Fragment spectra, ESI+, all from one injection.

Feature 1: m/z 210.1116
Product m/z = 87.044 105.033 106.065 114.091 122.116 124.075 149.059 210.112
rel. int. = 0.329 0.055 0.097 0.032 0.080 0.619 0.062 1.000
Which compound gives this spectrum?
The ion is C11H16NO3+. Confidence 0.99. Retention 1.3 min.

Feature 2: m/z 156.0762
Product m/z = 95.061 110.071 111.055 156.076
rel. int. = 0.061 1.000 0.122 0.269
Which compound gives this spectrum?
C6H9N3O2, seen as [M+H]+; assigned to histidine, NC(Cc1c[nH]cn1)C(=O)O. Confidence 0.91. Retention 1.3 min.
Structure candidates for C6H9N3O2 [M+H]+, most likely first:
histidine, NC(Cc1c[nH]cn1)C(=O)O (91%)
something else (9%)

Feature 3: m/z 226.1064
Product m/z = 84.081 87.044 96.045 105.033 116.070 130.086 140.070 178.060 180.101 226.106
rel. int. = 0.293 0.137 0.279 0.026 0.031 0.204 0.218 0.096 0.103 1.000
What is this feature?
The ion is C11H16NO4+. Confidence 0.99. Retention 1.3 min.

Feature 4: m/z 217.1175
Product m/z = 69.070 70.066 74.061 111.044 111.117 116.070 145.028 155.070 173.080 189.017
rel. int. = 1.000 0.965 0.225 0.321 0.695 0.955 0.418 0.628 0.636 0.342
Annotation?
C9H17N2O4+; most likely C9H16N2O4 as [M+H]+. No structure assigned. Confidence 0.93. Retention 1.3 min.

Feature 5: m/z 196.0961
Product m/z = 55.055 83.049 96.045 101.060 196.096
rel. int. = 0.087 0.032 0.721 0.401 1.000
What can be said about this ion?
The ion is C10H14NO3+. Confidence 0.99. Retention 1.4 min.
Structure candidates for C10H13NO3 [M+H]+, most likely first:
5-(4-oxo-1-pyridinyl)pentanoic acid, O=C(O)CCCCn1ccc(=O)cc1 (14%)
O=C([O-])CCCC[n+]1cccc(O)c1 (in silico) (3%)
something else (83%)

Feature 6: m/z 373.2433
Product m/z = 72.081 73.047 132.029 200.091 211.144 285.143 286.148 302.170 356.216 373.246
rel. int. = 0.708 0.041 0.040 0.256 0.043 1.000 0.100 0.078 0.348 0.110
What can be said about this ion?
C17H33N4O5+; most likely C17H32N4O5 as [M+H]+. No structure assigned. Confidence 0.99. Retention 1.4 min.
Structure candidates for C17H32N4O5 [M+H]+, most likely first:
Kojistatin A, CCC(C)C(NC(=O)C1OC1C(=O)O)C(=O)NCCCCNCCCN (19%)
CC(C)CC(NC(=O)C1OC1C(=O)O)C(=O)N(CCCN)CCCCN (10%)
CCC(C)C(NC(=O)C1OC1C(=O)O)C(=O)NCCCNCCCCN (in silico) (6%)
something else (65%)

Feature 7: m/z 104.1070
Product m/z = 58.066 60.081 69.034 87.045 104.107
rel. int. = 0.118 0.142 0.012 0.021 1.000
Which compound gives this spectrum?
The ion is C5H14NO+. Likely class: Organonitrogen compounds. May be an in-source fragment. Confidence 1.00. Retention 1.5 min.

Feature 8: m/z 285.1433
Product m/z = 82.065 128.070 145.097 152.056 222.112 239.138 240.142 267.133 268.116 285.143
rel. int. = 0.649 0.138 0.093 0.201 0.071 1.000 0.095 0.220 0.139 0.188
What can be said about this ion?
C13H21N2O5+; most likely C13H20N2O5 as [M+H]+. No structure assigned. Confidence 0.75. Retention 1.6 min.

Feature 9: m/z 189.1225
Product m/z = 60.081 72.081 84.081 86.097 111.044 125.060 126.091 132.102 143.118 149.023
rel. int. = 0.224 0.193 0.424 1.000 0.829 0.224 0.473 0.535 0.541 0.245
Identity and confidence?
C8H17N2O3+; most likely C8H16N2O3 as [M+H]+. No structure assigned. Likely class: Carboxylic acids and derivatives. Confidence 0.92. Retention 1.6 min.
Structure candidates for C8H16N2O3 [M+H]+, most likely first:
Gly-Ile, CCC(C)C(NC(=O)CN)C(=O)O (18%)
Gly-Leu, CC(C)CC(NC(=O)CN)C(=O)O (3%)
something else (79%)

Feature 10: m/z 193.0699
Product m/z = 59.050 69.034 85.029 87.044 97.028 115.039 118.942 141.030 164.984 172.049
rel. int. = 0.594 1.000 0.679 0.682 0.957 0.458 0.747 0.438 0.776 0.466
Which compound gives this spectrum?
C7H13O6+; most likely C7H12O6 as [M+H]+. No structure assigned. Confidence 0.95. Retention 1.7 min.

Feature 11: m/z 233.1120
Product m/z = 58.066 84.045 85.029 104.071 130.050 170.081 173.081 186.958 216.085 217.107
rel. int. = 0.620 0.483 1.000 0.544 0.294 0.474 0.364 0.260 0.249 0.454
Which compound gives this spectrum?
The ion is C9H17N2O5+. Likely class: Carboxylic acids and derivatives. Confidence 1.00. Retention 2.0 min.
Structure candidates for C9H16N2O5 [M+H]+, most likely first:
gamma-Glutamyl-2-aminobutyric acid, CCC(NC(=O)CCC(N)C(=O)O)C(=O)O (10%)
something else (90%)

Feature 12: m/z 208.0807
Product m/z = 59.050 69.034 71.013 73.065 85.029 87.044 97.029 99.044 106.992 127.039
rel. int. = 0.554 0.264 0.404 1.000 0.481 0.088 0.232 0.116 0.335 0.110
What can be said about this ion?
The ion is C7H14NO6+. Confidence 1.00. Retention 2.0 min.

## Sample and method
The study covers: Bacteria, Fungi
MS platform: Q Exactive Plus
Setting: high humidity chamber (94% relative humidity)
Material: building material coupon swab
Title: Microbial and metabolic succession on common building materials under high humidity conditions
